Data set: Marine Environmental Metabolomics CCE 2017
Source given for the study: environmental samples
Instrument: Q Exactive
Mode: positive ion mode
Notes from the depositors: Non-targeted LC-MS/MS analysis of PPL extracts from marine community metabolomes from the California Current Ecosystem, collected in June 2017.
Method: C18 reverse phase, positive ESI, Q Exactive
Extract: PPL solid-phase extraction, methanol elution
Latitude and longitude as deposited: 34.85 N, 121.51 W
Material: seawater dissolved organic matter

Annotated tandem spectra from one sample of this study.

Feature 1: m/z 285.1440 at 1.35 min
121.065:10 138.055:8[C7H8NO2+ (C6H13NO3 lost)] 140.070:9 164.071:8 175.075:10 178.086:14[C10H12NO2+ (C3H9NO3 lost)] 186.100:8 195.114:11 197.092:266[C9H13N2O3+ (C4H8O2 lost)] 221.094:8 225.088:7 225.125:8 226.131:114[C11H18N2O3+•] 239.104:31 241.059:8 241.082:150[C10H13N2O5+ (C3H8 lost)] 241.191:8 245.112:82 267.096:39 267.134:36[C13H19N2O4+ (H2O lost)] 270.121:134[C12H18N2O5+•] 285.144:999[precursor]
Interpretation: [M+H]+ of C13H20N2O5. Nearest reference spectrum Palythene, O=C(O)CN=C1CC(O)(CO)CC(NC=CC)=C1OC; the fit is partial, so an isomer is as likely. Ambiguous: CCC=NC1=C(OC)C(=NCC(=O)O)CC(O)(CO)C1 fits too. Belongs to Organic acids and derivatives > Carboxylic acids and derivatives.

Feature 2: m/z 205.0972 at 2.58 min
118.065:87[C8H8N+ (C3H5NO2 lost)] 132.081:46[C9H10N+ (C2H3NO2 lost)] 144.081:124[C10H10N+ (CH3NO2 lost)] 146.060:740[C9H8NO+ (C2H5NO lost)] 159.092:80[C10H11N2+ (CH2O2 lost)] 170.060:42[C11H8NO+ (H2O + NH3 lost)] 188.071:999[C11H10NO2+ (NH3 lost)] 205.098:50[precursor]
Interpretation: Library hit: Tryptophan; C11H12N2O2; [M+H]+; NC(Cc1c[nH]c2ccccc12)C(=O)O. The spectrum does not separate it from O=C(O)CNCc1c[nH]c2ccccc12. Compound class: Organoheterocyclic compounds / Indoles and derivatives.

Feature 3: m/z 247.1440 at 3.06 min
118.065:51[C8H8N+ (C6H11NO2 lost)] 144.081:78[C10H10N+ (C4H9NO2 lost)] 145.102:22 146.060:408[C9H8NO+ (C5H11NO lost)] 158.084:31 170.060:27[C11H8NO+ (C3H11NO lost)] 188.071:999[C11H10NO2+ (C3H9N lost)] 201.091:24 219.150:67 229.105:31 229.134:27 247.145:615[precursor]
Interpretation: [M+H]+ of C14H18N2O2. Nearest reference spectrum Hypaphorine, C[N+](C)(C)C(Cc1c[nH]c2ccccc12)C(=O)[O-]; the fit is partial, so an isomer is as likely. Compound class: Organic acids and derivatives / Carboxylic acids and derivatives.

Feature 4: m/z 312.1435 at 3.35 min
80.050:120[C5H6N+] 88.039:108[C3H6NO2+] 95.086:168[C7H11+] 119.086:68[C9H11+ (C6H11NO6 lost)] 126.055:100[C6H8NO2+ (C9H14O4 lost)] 133.101:108[C10H13+ (C5H9NO6 lost)] 145.101:43 152.071:89[C8H10NO2+ (C7H12O4 lost)] 157.101:50 161.096:231[C11H13O+ (C4H9NO5 lost)] 175.112:119[C12H15O+ (C3H7NO5 lost)] 191.107:94[C12H15O2+ (C3H7NO4 lost)] 193.122:203[C12H17O2+ (C3H5NO4 lost)] 198.076:65[C9H12NO4+ (C6H10O2 lost)] 202.123:128[C13H16NO+ (C2H6O5 lost)] 203.107:107[C13H15O2+ (C2H7NO4 lost)] 220.133:204[C13H18NO2+ (C2H4O4 lost)] 230.118:66[C14H16NO2+ (CH6O4 lost)] 248.128:244[C14H18NO3+ (CH2O2 + H2O lost)] 266.139:953[C14H20NO4+ (CH2O2 lost)] 294.133:100[C15H20NO5+ (H2O lost)] 312.144:999[precursor]
Interpretation: C15H21NO6, seen as [M+H]+. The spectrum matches 3-Pyrrolidineacetic acid, 2-carboxy-4-[(1Z,3E,5R)-5-carboxy-1-methyl-1,3-hexadien-1-yl]-, (2S,3S,4S)-, C(C=CC(C)C(=O)O)=C(C)C1CNC(C(=O)O)C1CC(=O)O (MSI level 2). Compound class: Organic acids and derivatives / Carboxylic acids and derivatives.

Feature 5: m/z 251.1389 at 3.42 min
84.045:197[C4H6NO+ (C9H13NO2 lost)] 105.070:999[C8H9+ (C5H10N2O3 lost)] 122.097:599[C8H12N+ (C5H7NO3 lost)] 130.050:71[C5H8NO3+ (C8H11N lost)] 205.135:102 233.131:36 234.113:525[C13H16NO3+ (NH3 lost)] 251.139:314[precursor]
Interpretation: C13H18N2O3, [M+H]+: NC(=O)CCC(NCCc1ccccc1)C(=O)O or an isomer (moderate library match).

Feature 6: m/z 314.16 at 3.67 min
75.044:127[C3H7O2+] 84.045:256[C4H6NO+] 91.054:51[C7H7+] 93.070:706[C7H9+] 102.055:192[C4H8NO2+] 107.086:49[C8H11+] 111.081:92[C7H11O+] 121.101:503[C9H13+ (C6H11NO6 lost)] 130.050:453[C5H8NO3+ (C10H16O3 lost)] 148.061:999[C5H10NO4+ (C10H14O2 lost)] 149.096:74[C10H13O+ (C5H11NO5 lost)] 191.107:47 206.119:51 233.118:46 250.110:105 268.118:124 278.105:87 278.141:45 279.124:62 296.115:190 296.150:86 297.134:58
Interpretation: [M+H]+ of C15H23NO6; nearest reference CC(=CCNC(CCC(=O)O)C(=O)O)CCC=C(C)C(=O)O, or a close isomer.

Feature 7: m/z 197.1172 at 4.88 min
91.054:38[C7H7+ (C4H10O3 lost)] 93.070:101[C7H9+ (C4H8O3 lost)] 95.049:35[C6H7O+ (C5H10O2 lost)] 105.070:63[C8H9+ (C3H8O3 lost)] 107.086:347[C8H11+ (C3H6O3 lost)] 109.065:28[C7H9O+ (C4H8O2 lost)] 109.101:38[C8H13+ (C3H4O3 lost)] 119.086:40[C9H11+ (C2H6O3 lost)] 121.065:37[C8H9O+ (C3H8O2 lost)] 133.101:339[C10H13+ (CH2O2 + H2O lost)] 135.117:533[C10H15+ (CH2O3 lost)] 137.060:22[C8H9O2+ (C3H8O lost)] 137.096:44[C9H13O+ (C2H4O2 lost)] 151.112:56[C10H15O+ (CH2O2 lost)] 161.096:287[C11H13O+ (2 H2O lost)] 179.107:999[C11H15O2+ (H2O lost)] 197.117:936[precursor]
Interpretation: Neutral formula C11H16O3 ([M+H]+); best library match Loliolide, SMILES CC1(C)CC(O)CC2(C)OC(=O)C=C12. Class: Organoheterocyclic compounds / Benzofurans.

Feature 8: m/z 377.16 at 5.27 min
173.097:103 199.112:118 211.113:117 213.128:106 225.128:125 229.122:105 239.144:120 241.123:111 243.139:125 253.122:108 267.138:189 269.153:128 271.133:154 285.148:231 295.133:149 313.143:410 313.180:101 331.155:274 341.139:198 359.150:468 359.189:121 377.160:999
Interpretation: Unassigned.

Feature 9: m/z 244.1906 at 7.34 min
81.070:61[C6H9+ (C7H17NO3 lost)] 83.086:67[C6H11+ (C7H15NO3 lost)] 95.086:52[C7H11+ (C6H15NO3 lost)] 97.101:35[C7H13+ (C6H13NO3 lost)] 107.086:66[C8H11+ (C5H15NO3 lost)] 121.101:53[C9H13+ (C4H13NO3 lost)] 163.148:118[C12H19+ (CH7NO3 lost)] 173.133:54[C13H17+ (H9NO3 lost)] 180.175:285[C12H22N+ (CH2O2 + H2O lost)] 181.158:36[C12H21O+ (CH5NO2 lost)] 198.185:63[C12H24NO+ (CH2O2 lost)] 208.170:44 226.181:999[C13H24NO2+ (H2O lost)]
Interpretation: Putatively N-Undecanoylglycine (C13H25NO3, [M+H]+): CCCCCCCCCCC(=O)NCC(=O)O Chain, branch and double-bond positions are not determined. (Organic acids and derivatives / Carboxylic acids and derivatives)

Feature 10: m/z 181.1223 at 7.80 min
79.054:12[C6H7+ (C5H10O2 lost)] 81.070:22[C6H9+ (C5H8O2 lost)] 91.054:7[C7H7+ (C4H10O2 lost)] 93.070:36[C7H9+ (C4H8O2 lost)] 95.086:51[C7H11+ (C4H6O2 lost)] 107.086:98[C8H11+ (C3H6O2 lost)] 109.101:11[C8H13+ (C3H4O2 lost)] 111.969:8 119.086:12[C9H11+ (C2H6O2 lost)] 121.065:9[C8H9O+ (C3H8O lost)] 121.101:64[C9H13+ (C2H4O2 lost)] 123.081:19[C8H11O+ (C3H6O lost)] 125.060:18[C7H9O2+ (C4H8 lost)] 135.080:6 135.117:209[C10H15+ (CH2O2 lost)] 137.133:12[C10H17+ (CO2 lost)] 139.075:39[C8H11O2+ (C3H6 lost)] 140.068:8 145.101:43 153.128:12[C10H17O+ (CO lost)] 163.112:163[C11H15O+ (H2O lost)] 181.122:999[precursor]
Interpretation: Neutral formula C11H16O2 ([M+H]+); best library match Dihydroactinidiolide, SMILES CC1(C)CCCC2(C)OC(=O)C=C12. Compound class: Benzofurans.

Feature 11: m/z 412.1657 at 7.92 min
91.054:34[C7H7+ benzyl/tropylium] 107.049:347[C7H7O+ hydroxybenzyl] 173.071:15 200.082:122[C11H10N3O+] 261.102:65[C17H13N2O+ (*c1ncc(-c2ccc(O)cc2)nc1Cc1ccccc1)] 278.129:688[C17H16N3O+ (C8H6O2 lost)] 288.113:90[C18H14N3O+ (C7H8O2 lost)] 394.155:30[C25H20N3O2+ (H2O lost)] 412.166:999[precursor]
Interpretation: Level 2: Coelenteramide | C25H21N3O3 | [M+H]+ | OC(Cc1ccc(O)cc1)=Nc1ncc(-c2ccc(O)cc2)nc1Cc1ccccc1. Class: Benzene and substituted derivatives.

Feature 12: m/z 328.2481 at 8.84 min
81.070:40 95.086:47 98.060:29 98.097:28 99.081:49 123.081:49[C8H11O+] 135.117:35[C10H15+ (C8H19NO4 lost)] 140.107:300[C8H14NO+ (C10H20O3 lost)] 141.091:47 158.118:999[C8H16NO2+ (C10H18O2 lost)] 176.128:428[C8H18NO3+ (C10H16O lost)] 310.238:119[C18H32NO3+ (H2O lost)] 328.249:348[precursor]
Interpretation: C18H33NO4, [M+H]+, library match (level 2). SMILES CC(C)CC1NC(=O)CCCCCCCC(C)OC(=O)CC1O

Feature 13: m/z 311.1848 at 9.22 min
111.044:45[C6H7O2+] 153.055:96 181.049:46 181.123:28[C11H17O2+ (C7H9NNa lost)] 191.107:46[C12H15O2+ (C6H11NNa lost)] 209.118:999[C13H16NNa+•] 237.112:719[C14H16NNaO+•] 255.123:115[C14H18NNaO2+•] 293.175:56 311.185:43[precursor]
Interpretation: C18H26NO2, seen as [M+Na]+. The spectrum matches pranolium, CC(C)[N+](C)(C)CC(O)COc1cccc2ccccc12 (MSI level 2). (Benzenoids / Naphthalenes)

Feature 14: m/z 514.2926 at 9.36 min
86.097:225[C5H12N+] 104.107:881[C5H14NO+] 125.000:102[C2H6O4P+] 184.074:999[C5H15NO4P+] 496.283:80[C26H43NO6P+ (H2O lost)] 514.294:166[precursor]
Interpretation: LPC 18:5, C26H44NO7P, [M+H]+; lysophosphatidylcholine by its class-specific fragments.

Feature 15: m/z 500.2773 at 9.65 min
79.054:236[C6H7+] 81.070:205[C6H9+] 91.054:262[C7H7+] 93.070:262[C7H9+] 95.086:211[C7H11+] 97.065:62[C6H9O+] 105.070:161[C8H9+] 107.086:155[C8H11+] 109.101:73[C8H13+] 117.070:164[C9H9+] 119.086:200[C9H11+] 121.101:111[C9H13+] 129.055:143[C6H9O3+] 129.070:76[C10H9+] 131.086:202[C10H11+] 133.101:110[C10H13+] 143.086:58[C11H11+] 145.101:128 147.117:66[C11H15+] 159.117:97[C12H15+] 201.164:98[C15H21+] 359.259:999[C23H35O3+ (C2H8NO4P lost)]
Interpretation: Level 3: LPE 20:5 | C25H42NO7P | [M+H]+.

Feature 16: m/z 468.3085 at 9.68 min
86.097:162[C5H12N+] 104.107:841[C5H14NO+] 125.000:68[C2H6O4P+] 184.074:999[C5H15NO4P+] 285.242:36 450.298:83[C22H45NO6P+ (H2O lost)] 468.309:227[precursor]
Interpretation: Lipid: LPC 14:0 (C22H46NO7P, [M+H]+).

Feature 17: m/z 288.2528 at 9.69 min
81.023:35 81.070:45[C6H9+] 82.007:37 83.086:53[C6H11+] 88.076:526[C4H10NO+] 93.070:44 95.086:39[C7H11+ (C9H23NO3 lost)] 106.086:999[C4H12NO2+ (C12H22O lost)] 109.101:47[C8H13+ (C8H21NO3 lost)] 156.946:38 227.201:238[C14H27O2+ (C2H7NO lost)] 229.207:96
Interpretation: Lauryl diethanolamide, C16H33NO3, [M+H]+, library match (level 2). SMILES CCCCCCCCCCCC(=O)N(CCO)CCO Branching and double-bond position are not determined by this spectrum. Belongs to Lipids and lipid-like molecules / Fatty Acyls.

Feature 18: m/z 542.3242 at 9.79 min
86.097:182[C5H12N+] 104.107:594[C5H14NO+] 125.000:74[C2H6O4P+] 184.074:999[C5H15NO4P+] 524.312:43 542.326:138[precursor]
Interpretation: Level 3: LPC 20:5 | C28H48NO7P | [M+H]+.

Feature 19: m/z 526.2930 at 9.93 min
79.054:155[C6H7+] 81.070:143[C6H9+] 91.054:162[C7H7+] 93.070:185[C7H9+] 95.049:29 95.086:89[C7H11+] 102.055:82[C4H8NO2+] 105.070:118[C8H9+] 107.086:68[C8H11+] 117.070:81[C9H9+] 119.086:85[C9H11+] 121.101:61[C9H13+] 131.086:68[C10H11+] 133.101:70[C10H13+] 143.086:24 145.101:55 147.118:24 171.117:27 184.075:22 385.275:999[C25H37O3+ (C2H8NO4P lost)] 385.325:32 447.347:22
Interpretation: Level 3: LPE 22:6 | C27H44NO7P | [M+H]+. The chain is known only by its carbons and double bonds.

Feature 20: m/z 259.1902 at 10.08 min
81.070:28 83.049:114[C5H7O+ (C9H20O3 lost)] 92.125:24 97.067:25 101.060:764[C5H9O2+ (C9H18O2 lost)] 111.044:430[C6H7O2+ (C8H20O2 lost)] 119.086:24 129.055:726[C6H9O3+ (C8H18O lost)] 133.066:23 145.101:25 147.065:999[C6H11O4+ (C8H16 lost)] 159.118:50 171.118:26 173.097:25 185.133:41 197.132:28 199.111:31 199.149:38 203.107:34 213.128:34 217.159:23 259.194:28[precursor]
Interpretation: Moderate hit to dibutyladipate, CCCCOC(=O)CCCCC(=O)OCCCC; C14H26O4 as [M+H]+. The formula is firmer than the structure. Compound class: Lipids and lipid-like molecules / Fatty Acyls.
